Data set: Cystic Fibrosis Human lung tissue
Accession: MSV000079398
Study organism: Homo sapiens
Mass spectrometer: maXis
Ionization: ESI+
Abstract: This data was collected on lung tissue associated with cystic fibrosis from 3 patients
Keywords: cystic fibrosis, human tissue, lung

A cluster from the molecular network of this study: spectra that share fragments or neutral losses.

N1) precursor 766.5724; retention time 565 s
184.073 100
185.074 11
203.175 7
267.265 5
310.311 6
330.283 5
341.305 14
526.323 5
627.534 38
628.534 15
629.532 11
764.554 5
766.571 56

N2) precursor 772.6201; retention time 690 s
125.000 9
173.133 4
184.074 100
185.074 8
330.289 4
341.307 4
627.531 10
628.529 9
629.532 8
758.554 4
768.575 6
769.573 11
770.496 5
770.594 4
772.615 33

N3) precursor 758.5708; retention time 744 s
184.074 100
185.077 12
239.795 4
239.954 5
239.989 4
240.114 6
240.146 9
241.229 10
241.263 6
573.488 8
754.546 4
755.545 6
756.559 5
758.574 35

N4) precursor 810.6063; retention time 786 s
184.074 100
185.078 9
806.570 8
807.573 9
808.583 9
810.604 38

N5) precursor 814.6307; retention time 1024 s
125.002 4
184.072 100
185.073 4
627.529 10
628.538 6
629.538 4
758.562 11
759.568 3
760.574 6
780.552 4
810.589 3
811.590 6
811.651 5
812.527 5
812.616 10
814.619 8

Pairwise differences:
N5 = N4 +H4 (4.024)
N4 = N3 +C4H4 (52.035)
N5 = N2 +C2H2O (42.011)
N2 = N1 +H6 (6.048)

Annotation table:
N4: Likely formula C46H84NO8P ([M+H]+, ion C46H85NO8P+). Class: Glycerophospholipids.
N5: Level 3: PC 38:2 | C46H88NO8P | [M+H]+.
N3: Level 3: PC 34:2 | C42H80NO8P | [M+H]+.
N2: Lipid: PC O-36:2 (C44H86NO7P, [M+H]+).
N1: [M+H]+ of PC O-36:5, C44H80NO7P (rule-based lipid annotation).
